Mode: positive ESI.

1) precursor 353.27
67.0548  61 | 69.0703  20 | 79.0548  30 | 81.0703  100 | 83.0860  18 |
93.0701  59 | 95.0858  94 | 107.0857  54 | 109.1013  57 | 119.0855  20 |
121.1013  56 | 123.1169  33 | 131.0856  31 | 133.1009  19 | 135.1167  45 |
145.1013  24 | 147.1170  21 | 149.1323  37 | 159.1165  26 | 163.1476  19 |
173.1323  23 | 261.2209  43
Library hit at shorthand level: MG 18:3 | C21H36O4 | [M+H]+. Double-bond position and branching are not determined. Retention time: 392 s.
Assigned peaks: m/z 67.0548 C5H7+; m/z 69.0703 C5H9+; m/z 79.0548 C6H7+; m/z 81.0703 C6H9+; m/z 83.0860 C6H11+; m/z 93.0701 C7H9+; m/z 95.0858 C7H11+; m/z 107.0857 C8H11+; m/z 109.1013 C8H13+; m/z 119.0855 C9H11+; m/z 121.1013 C9H13+; m/z 123.1169 C9H15+; m/z 131.0856 C10H11+; m/z 133.1009 C10H13+; m/z 135.1167 C10H15+; m/z 145.1013 C11H13+; m/z 147.1170 C11H15+; m/z 149.1323 C11H17+; m/z 159.1165 C12H15+; m/z 163.1476 C12H19+; m/z 173.1323 C13H17+; m/z 261.2209 C18H29O+ (C3H8O3 lost)

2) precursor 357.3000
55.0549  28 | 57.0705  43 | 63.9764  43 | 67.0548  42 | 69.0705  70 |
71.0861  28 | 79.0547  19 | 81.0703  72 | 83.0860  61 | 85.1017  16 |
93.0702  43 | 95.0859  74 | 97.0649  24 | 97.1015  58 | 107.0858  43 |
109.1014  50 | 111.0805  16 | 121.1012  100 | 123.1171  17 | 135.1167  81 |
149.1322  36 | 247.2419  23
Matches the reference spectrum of MG 18:1: C21H40O4, ion [M+H]+. The chain is known only by its carbons and double bonds. Retention time: 401 s.
Assigned peaks: m/z 55.0549 C4H7+; m/z 57.0705 C4H9+; m/z 67.0548 C5H7+; m/z 69.0705 C5H9+; m/z 71.0861 C5H11+; m/z 79.0547 C6H7+; m/z 81.0703 C6H9+; m/z 83.0860 C6H11+; m/z 85.1017 C6H13+; m/z 93.0702 C7H9+; m/z 95.0859 C7H11+; m/z 97.0649 C6H9O+; m/z 97.1015 C7H13+; m/z 107.0858 C8H11+; m/z 109.1014 C8H13+; m/z 111.0805 C7H11O+; m/z 121.1012 C9H13+; m/z 123.1171 C9H15+; m/z 135.1167 C10H15+; m/z 149.1322 C11H17+; m/z 247.2419 C18H31+

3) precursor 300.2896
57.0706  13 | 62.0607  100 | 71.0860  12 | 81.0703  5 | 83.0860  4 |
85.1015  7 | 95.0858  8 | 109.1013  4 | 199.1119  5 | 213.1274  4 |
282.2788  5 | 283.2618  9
Palmitoylethanolamide, C18H37NO2, [M+H]+, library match (level 2). SMILES CCCCCCCCCCCCCCCC(=O)NCCO Shorthand NAE 16:0. Chain, branch and double-bond positions are not determined. Retention time: 413 s.
Assigned peaks: m/z 57.0706 C4H9+; m/z 62.0607 C2H8NO+; m/z 71.0860 C5H11+; m/z 81.0703 C6H9+; m/z 83.0860 C6H11+; m/z 85.1015 C6H13+; m/z 95.0858 C7H11+; m/z 109.1013 C8H13+; m/z 282.2788 C18H36NO+ (H2O lost)

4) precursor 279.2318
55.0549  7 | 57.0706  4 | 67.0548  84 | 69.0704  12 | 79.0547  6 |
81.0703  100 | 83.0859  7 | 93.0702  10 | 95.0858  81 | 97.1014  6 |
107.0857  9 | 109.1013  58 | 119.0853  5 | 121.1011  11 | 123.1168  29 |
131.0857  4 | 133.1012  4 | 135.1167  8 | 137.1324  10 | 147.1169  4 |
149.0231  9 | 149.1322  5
C18H32O3, seen as [M+H-H2O]+: FA 18:2;O. The places of the oxygens and of any double bond are not determined. Retention time: 414 s.
Assigned peaks: m/z 55.0549 C4H7+; m/z 57.0706 C4H9+; m/z 67.0548 C5H7+; m/z 69.0704 C5H9+; m/z 79.0547 C6H7+; m/z 81.0703 C6H9+; m/z 83.0859 C6H11+; m/z 93.0702 C7H9+; m/z 95.0858 C7H11+; m/z 97.1014 C7H13+; m/z 107.0857 C8H11+; m/z 109.1013 C8H13+; m/z 119.0853 C9H11+; m/z 121.1011 C9H13+; m/z 123.1168 C9H15+; m/z 131.0857 C10H11+; m/z 133.1012 C10H13+; m/z 135.1167 C10H15+; m/z 137.1324 C10H17+; m/z 147.1169 C11H15+; m/z 149.1322 C11H17+

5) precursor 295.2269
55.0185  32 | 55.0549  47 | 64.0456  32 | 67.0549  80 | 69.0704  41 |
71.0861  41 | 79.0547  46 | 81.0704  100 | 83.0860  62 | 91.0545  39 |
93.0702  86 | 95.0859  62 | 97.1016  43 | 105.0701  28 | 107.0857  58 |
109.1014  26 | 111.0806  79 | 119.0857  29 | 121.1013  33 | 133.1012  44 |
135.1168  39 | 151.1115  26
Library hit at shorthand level: FA 18:3;O | C18H30O3 | [M+H]+. Retention time: 416 s.
Assigned peaks: m/z 55.0549 C4H7+; m/z 67.0549 C5H7+; m/z 69.0704 C5H9+; m/z 71.0861 C5H11+; m/z 79.0547 C6H7+; m/z 81.0704 C6H9+; m/z 83.0860 C6H11+; m/z 91.0545 C7H7+; m/z 93.0702 C7H9+; m/z 95.0859 C7H11+; m/z 97.1016 C7H13+; m/z 105.0701 C8H9+; m/z 107.0857 C8H11+; m/z 109.1014 C8H13+; m/z 119.0857 C9H11+; m/z 121.1013 C9H13+; m/z 133.1012 C10H13+; m/z 135.1168 C10H15+; m/z 151.1115 C10H15O+

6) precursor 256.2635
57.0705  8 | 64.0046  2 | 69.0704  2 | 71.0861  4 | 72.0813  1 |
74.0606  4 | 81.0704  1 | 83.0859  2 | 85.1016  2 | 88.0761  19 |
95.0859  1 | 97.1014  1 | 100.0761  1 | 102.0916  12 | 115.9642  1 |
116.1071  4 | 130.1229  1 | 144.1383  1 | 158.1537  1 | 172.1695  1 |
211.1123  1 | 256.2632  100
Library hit: Palmitamide; C16H33NO; [M+H]+; C(CCCCCCCCCCCCCC)C(N)=O. Chain, branch and double-bond positions are not determined. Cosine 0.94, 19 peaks. Retention time: 427 s.
Assigned peaks: m/z 57.0705 C4H9+; m/z 69.0704 C5H9+; m/z 71.0861 C5H11+; m/z 74.0606 C3H8NO+; m/z 81.0704 C6H9+; m/z 83.0859 C6H11+; m/z 85.1016 C6H13+; m/z 88.0761 C4H10NO+; m/z 97.1014 C7H13+; m/z 100.0761 C5H10NO+; m/z 102.0916 C5H12NO+; m/z 116.1071 C6H14NO+; m/z 130.1229 C7H16NO+; m/z 144.1383 C8H18NO+; m/z 158.1537 C9H20NO+ (C7H14 lost); m/z 172.1695 C10H22NO+ (C6H12 lost); m/z 256.2632 precursor

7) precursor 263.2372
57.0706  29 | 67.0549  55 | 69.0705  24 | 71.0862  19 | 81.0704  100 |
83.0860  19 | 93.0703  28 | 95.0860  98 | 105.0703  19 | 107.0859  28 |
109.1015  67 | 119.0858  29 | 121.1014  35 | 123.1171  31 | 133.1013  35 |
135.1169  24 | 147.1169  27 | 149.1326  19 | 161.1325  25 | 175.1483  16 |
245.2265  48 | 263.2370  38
2,4,6-Tri-tert-butylphenol, C18H30O, [M+H]+, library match (level 2). SMILES CC(C)(C)c1cc(C(C)(C)C)c(O)c(C(C)(C)C)c1 Isomers are not excluded. Retention time: 440 s.
Assigned peaks: m/z 57.0706 C4H9+; m/z 67.0549 C5H7+; m/z 69.0705 C5H9+; m/z 81.0704 C6H9+; m/z 83.0860 C6H11+; m/z 93.0703 C7H9+; m/z 95.0860 C7H11+; m/z 105.0703 C8H9+; m/z 107.0859 C8H11+; m/z 109.1015 C8H13+; m/z 119.0858 C9H11+; m/z 121.1014 C9H13+; m/z 123.1171 C9H15+; m/z 133.1013 C10H13+; m/z 135.1169 C10H15+; m/z 147.1169 C11H15+; m/z 149.1326 C11H17+; m/z 161.1325 C12H17+; m/z 175.1483 C13H19+ (C5H12O lost); m/z 245.2265 C18H29+ (H2O lost); m/z 263.2370 precursor

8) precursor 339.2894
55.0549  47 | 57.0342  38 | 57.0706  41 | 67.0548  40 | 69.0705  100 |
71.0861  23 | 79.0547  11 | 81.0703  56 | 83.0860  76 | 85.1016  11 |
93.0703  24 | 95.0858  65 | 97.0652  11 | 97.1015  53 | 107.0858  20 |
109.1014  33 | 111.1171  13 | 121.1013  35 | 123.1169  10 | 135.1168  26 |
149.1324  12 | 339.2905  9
C21H40O4, seen as [M+H-H2O]+: MG 18:1. Retention time: 450 s.
Assigned peaks: m/z 55.0549 C4H7+; m/z 57.0342 C3H5O+; m/z 57.0706 C4H9+; m/z 67.0548 C5H7+; m/z 69.0705 C5H9+; m/z 71.0861 C5H11+; m/z 79.0547 C6H7+; m/z 81.0703 C6H9+; m/z 83.0860 C6H11+; m/z 85.1016 C6H13+; m/z 93.0703 C7H9+; m/z 95.0858 C7H11+; m/z 97.0652 C6H9O+; m/z 97.1015 C7H13+; m/z 107.0858 C8H11+; m/z 109.1014 C8H13+; m/z 111.1171 C8H15+; m/z 121.1013 C9H13+; m/z 123.1169 C9H15+; m/z 135.1168 C10H15+; m/z 149.1324 C11H17+; m/z 339.2905 precursor

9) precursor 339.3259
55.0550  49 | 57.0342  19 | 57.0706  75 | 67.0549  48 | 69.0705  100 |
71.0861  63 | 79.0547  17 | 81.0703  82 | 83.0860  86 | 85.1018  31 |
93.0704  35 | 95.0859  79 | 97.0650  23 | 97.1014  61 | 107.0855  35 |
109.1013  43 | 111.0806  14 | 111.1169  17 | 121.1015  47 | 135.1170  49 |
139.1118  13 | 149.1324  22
Lipid FA 22:1 (C22H42O2, [M+H]+), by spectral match. The chain is known only by its carbons and double bonds. Retention time: 455 s.
Assigned peaks: m/z 55.0550 C4H7+; m/z 57.0342 C3H5O+; m/z 57.0706 C4H9+; m/z 67.0549 C5H7+; m/z 69.0705 C5H9+; m/z 71.0861 C5H11+; m/z 79.0547 C6H7+; m/z 81.0703 C6H9+; m/z 83.0860 C6H11+; m/z 85.1018 C6H13+; m/z 93.0704 C7H9+; m/z 95.0859 C7H11+; m/z 97.0650 C6H9O+; m/z 97.1014 C7H13+; m/z 107.0855 C8H11+; m/z 109.1013 C8H13+; m/z 111.0806 C7H11O+; m/z 111.1169 C8H15+; m/z 121.1015 C9H13+; m/z 135.1170 C10H15+; m/z 139.1118 C9H15O+; m/z 149.1324 C11H17+

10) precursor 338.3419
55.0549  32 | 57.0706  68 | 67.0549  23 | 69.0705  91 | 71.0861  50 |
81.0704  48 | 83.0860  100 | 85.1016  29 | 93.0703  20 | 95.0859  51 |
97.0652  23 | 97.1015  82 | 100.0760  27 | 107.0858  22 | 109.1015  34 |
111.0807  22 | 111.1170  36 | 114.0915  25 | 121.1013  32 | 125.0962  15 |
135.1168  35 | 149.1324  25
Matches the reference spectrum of FA 22:1 amide: C22H43NO, ion [M+H]+. Double-bond position and branching are not determined. Retention time: 502 s.
Assigned peaks: m/z 55.0549 C4H7+; m/z 57.0706 C4H9+; m/z 67.0549 C5H7+; m/z 69.0705 C5H9+; m/z 71.0861 C5H11+; m/z 81.0704 C6H9+; m/z 83.0860 C6H11+; m/z 85.1016 C6H13+; m/z 93.0703 C7H9+; m/z 95.0859 C7H11+; m/z 97.0652 C6H9O+; m/z 97.1015 C7H13+; m/z 100.0760 C5H10NO+; m/z 107.0858 C8H11+; m/z 109.1015 C8H13+; m/z 111.0807 C7H11O+; m/z 111.1170 C8H15+; m/z 114.0915 C6H12NO+; m/z 121.1013 C9H13+; m/z 125.0962 C8H13O+; m/z 135.1168 C10H15+; m/z 149.1324 C11H17+

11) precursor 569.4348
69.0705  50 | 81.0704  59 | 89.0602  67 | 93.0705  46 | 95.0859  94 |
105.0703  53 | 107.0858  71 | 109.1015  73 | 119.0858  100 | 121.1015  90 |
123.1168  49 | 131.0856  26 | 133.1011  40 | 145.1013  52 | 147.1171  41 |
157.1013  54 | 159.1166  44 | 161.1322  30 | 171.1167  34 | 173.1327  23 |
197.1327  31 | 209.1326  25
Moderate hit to Zeaxanthin, CC(C=CC=C(C)C=CC1=C(C)CC(O)CC1(C)C)=CC=CC=C(C)C=CC=C(C)C=CC1=C(C)CC(O)CC1(C)C; C40H56O2 as [M+H]+. The formula is firmer than the structure. Retention time: 510 s.
Assigned peaks: m/z 93.0705 C7H9+; m/z 95.0859 C7H11+; m/z 105.0703 C8H9+; m/z 107.0858 C8H11+; m/z 109.1015 C8H13+; m/z 119.0858 C9H11+; m/z 121.1015 C9H13+; m/z 131.0856 C10H11+; m/z 133.1011 C10H13+; m/z 145.1013 C11H13+; m/z 147.1171 C11H15+; m/z 157.1013 C12H13+; m/z 159.1166 C12H15+; m/z 161.1322 C12H17+; m/z 171.1167 C13H15+; m/z 173.1327 C13H17+; m/z 197.1327 C15H17+; m/z 209.1326 C16H17+

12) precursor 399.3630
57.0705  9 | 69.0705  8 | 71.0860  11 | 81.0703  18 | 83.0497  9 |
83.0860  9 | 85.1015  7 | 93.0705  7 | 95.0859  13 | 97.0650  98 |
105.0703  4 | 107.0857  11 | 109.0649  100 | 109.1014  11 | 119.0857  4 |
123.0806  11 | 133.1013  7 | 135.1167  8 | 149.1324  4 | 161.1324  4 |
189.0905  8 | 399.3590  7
Formula C28H46O, ion [M+H]+. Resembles Brassicasterol (CC(C)C(C)C=CC(C)C1CCC2C3CC=C4CC(O)CCC4(C)C3CCC12C) but not peak for peak; possibly an isomer. Retention time: 579 s.
Assigned peaks: m/z 71.0860 C5H11+; m/z 81.0703 C6H9+; m/z 83.0497 C5H7O+; m/z 85.1015 C6H13+; m/z 95.0859 C7H11+; m/z 97.0650 C6H9O+; m/z 107.0857 C8H11+; m/z 109.0649 C7H9O+; m/z 123.0806 C8H11O+; m/z 135.1167 C10H15+; m/z 149.1324 C11H17+; m/z 161.1324 C12H17+; m/z 399.3590 precursor

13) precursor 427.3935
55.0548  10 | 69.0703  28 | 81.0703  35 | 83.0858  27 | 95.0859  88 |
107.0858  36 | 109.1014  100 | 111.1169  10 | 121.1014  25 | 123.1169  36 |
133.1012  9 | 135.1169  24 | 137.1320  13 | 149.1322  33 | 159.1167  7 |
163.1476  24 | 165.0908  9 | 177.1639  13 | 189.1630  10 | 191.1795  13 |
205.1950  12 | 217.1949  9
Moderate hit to lanosterol, CC(C)=CCCC(C)C1CCC2(C)C3=C(CCC12C)C1(C)CCC(O)C(C)(C)C1CC3; C30H50O as [M+H]+. The formula is firmer than the structure. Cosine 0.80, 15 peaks. Retention time: 615 s.
Assigned peaks: m/z 69.0703 C5H9+; m/z 81.0703 C6H9+; m/z 95.0859 C7H11+; m/z 107.0858 C8H11+; m/z 109.1014 C8H13+; m/z 121.1014 C9H13+; m/z 123.1169 C9H15+; m/z 133.1012 C10H13+; m/z 135.1169 C10H15+; m/z 137.1320 C10H17+; m/z 149.1322 C11H17+; m/z 191.1795 C14H23+; m/z 217.1949 C16H25+

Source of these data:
Organism: Euphorbiaceae
Mass spectrometer: Q-Exactive Plus
Preparation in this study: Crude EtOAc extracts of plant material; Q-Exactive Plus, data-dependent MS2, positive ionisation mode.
This injection: setting: New Caledonia; extract: ethyl acetate; material: plant crude extract; method: Q-Exactive Plus, ddMS2, positive mode
Project: New Caledonian Euphorbiaceae part1
Keywords: euphorbiaceae, new-caledonia
